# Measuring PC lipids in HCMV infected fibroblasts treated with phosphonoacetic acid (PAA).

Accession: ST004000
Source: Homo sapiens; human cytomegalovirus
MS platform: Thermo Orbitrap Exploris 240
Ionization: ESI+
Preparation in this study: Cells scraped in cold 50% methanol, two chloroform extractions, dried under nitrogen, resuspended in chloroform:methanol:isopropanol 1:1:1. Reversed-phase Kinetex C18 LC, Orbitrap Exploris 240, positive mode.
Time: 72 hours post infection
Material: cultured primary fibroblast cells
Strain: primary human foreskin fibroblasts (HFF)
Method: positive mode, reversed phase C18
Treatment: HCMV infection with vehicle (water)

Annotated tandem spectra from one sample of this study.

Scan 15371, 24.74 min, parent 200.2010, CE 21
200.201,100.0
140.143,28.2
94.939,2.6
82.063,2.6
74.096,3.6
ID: Ion formula C12H26NO+; adduct and structure open. Confidence 0.98.
Assigned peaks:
200.201 precursor
140.143 C9H18N+
74.096 C4H12N+

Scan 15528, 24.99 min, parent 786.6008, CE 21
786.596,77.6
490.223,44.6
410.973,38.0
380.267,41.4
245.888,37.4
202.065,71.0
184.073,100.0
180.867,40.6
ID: Fragments are those of a phosphatidylcholine. Mass fits PC 36:2, C44H84NO8P, as [M+H]+.
Assigned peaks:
786.596 precursor
202.065 C15H8N+
184.073 C5H15NO4P+

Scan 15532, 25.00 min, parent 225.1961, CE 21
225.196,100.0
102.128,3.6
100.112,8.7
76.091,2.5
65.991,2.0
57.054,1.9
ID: Ion formula C13H25N2O+; adduct and structure open. Confidence 0.95.
Assigned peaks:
225.196 precursor
102.128 C6H16N+
100.112 C6H14N+
Ranked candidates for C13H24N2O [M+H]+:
36% Dicyclohexylurea, O=C(NC1CCCCC1)NC1CCCCC1
64% other

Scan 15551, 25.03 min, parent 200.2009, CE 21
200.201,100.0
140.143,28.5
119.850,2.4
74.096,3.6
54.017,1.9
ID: Ion formula C12H26NO+; adduct and structure open. Confidence 0.98.
Assigned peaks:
200.201 precursor
140.143 C9H18N+
74.096 C4H12N+

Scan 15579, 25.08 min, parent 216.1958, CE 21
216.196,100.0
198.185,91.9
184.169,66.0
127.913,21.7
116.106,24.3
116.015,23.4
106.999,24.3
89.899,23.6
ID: Ion formula C12H26NO2+; adduct and structure open. Confidence 0.96.
Assigned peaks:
216.196 precursor
198.185 C12H24NO+
184.169 C11H22NO+

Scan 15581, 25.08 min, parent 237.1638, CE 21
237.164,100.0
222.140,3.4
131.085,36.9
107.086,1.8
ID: Ion formula C18H21+; adduct and structure open. Confidence 0.99.
Assigned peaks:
237.164 precursor
131.085 C10H11+
107.086 C8H11+

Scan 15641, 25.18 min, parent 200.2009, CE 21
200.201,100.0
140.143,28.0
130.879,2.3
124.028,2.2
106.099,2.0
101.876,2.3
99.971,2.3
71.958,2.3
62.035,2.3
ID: Ion C12H26NO+, likely [M+H]+ of C12H25NO; structure open. Confidence 0.94.
Assigned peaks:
200.201 precursor
140.143 C9H18N+

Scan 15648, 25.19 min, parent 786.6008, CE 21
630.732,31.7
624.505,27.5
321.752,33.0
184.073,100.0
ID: Ion formula C44H85NO8P+; adduct and structure open. Confidence 0.90.
Assigned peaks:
184.073 C5H15NO4P+

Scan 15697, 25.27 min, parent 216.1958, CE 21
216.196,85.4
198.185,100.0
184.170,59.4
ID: Ion C12H26NO2+, likely [M+H]+ of C12H25NO2; structure open. Confidence 0.93.
Assigned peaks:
216.196 precursor
198.185 C12H24NO+
184.170 C11H22NO+

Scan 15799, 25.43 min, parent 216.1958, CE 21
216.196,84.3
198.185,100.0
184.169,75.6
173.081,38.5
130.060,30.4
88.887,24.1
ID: Ion formula C12H26NO2+; adduct and structure open. Confidence 0.98.
Assigned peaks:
216.196 precursor
198.185 C12H24NO+
184.169 C11H22NO+

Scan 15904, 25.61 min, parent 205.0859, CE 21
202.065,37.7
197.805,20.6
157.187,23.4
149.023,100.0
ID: Ion formula C12H13O3+; adduct and structure open. Confidence 0.92.
Assigned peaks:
149.023 C8H5O3+
Ranked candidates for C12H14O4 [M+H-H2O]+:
11% Monobutyl phthalate, CCCCOC(=O)c1ccccc1C(=O)O
89% other

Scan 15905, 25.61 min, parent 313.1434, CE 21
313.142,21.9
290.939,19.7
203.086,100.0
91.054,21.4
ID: Ion formula C19H21O4+; adduct and structure open. Confidence 0.97.
Assigned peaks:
313.142 precursor
203.086 C16H11+
91.054 C7H7+

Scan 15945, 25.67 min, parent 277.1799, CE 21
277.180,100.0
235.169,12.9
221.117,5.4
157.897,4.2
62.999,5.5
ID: Ion formula C17H25O3+; adduct and structure open. Confidence 0.95.
Assigned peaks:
277.180 precursor
235.169 C15H23O2+
221.117 C13H17O3+

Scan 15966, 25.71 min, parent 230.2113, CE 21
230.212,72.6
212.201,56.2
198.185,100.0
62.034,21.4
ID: Ion formula C13H28NO2+; adduct and structure open. Confidence 0.97.
Assigned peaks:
230.212 precursor
212.201 C13H26NO+
198.185 C12H24NO+

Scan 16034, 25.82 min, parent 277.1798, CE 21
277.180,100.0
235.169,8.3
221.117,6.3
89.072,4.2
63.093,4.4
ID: Ion formula C17H25O3+; adduct and structure open. Confidence 0.99.
Assigned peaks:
277.180 precursor
235.169 C15H23O2+
221.117 C13H17O3+
Ranked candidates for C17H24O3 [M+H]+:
7% COc1c2c(cc3c1OC(C)(C)CC3)OC(C)(C)CC2
4% COc1cc(CC=C(C)C)c(O)c2c1CCC(C)(C)O2
89% other

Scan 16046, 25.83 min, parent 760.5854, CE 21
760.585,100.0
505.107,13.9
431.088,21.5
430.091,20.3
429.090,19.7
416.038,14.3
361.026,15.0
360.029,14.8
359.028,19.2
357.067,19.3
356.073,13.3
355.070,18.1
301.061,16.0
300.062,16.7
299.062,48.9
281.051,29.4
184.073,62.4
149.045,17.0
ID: Fragments are those of a phosphatidylcholine. Mass fits PC 34:1, C42H82NO8P, as [M+H]+.
Assigned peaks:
760.585 precursor
184.073 C5H15NO4P+
149.045 C5H9O5+

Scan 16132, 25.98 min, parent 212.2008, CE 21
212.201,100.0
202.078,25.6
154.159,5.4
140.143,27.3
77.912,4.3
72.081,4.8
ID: Ion formula C13H26NO+; adduct and structure open. Confidence 0.92.
Assigned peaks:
212.201 precursor
154.159 C10H20N+
140.143 C9H18N+
72.081 C4H10N+

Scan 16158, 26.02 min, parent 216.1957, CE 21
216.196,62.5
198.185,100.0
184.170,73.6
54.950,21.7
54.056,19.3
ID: Ion formula C12H26NO2+; adduct and structure open. Confidence 0.99.
Assigned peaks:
216.196 precursor
198.185 C12H24NO+
184.170 C11H22NO+

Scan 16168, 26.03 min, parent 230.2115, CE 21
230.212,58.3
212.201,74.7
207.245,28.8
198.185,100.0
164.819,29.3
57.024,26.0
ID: Ion formula C13H28NO2+; adduct and structure open. Confidence 0.94.
Assigned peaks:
230.212 precursor
212.201 C13H26NO+
198.185 C12H24NO+

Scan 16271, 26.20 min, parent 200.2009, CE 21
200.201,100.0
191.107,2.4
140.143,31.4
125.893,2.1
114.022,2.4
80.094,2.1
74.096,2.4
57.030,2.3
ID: Ion formula C12H26NO+; adduct and structure open. Confidence 0.96.
Assigned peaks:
200.201 precursor
140.143 C9H18N+
74.096 C4H12N+
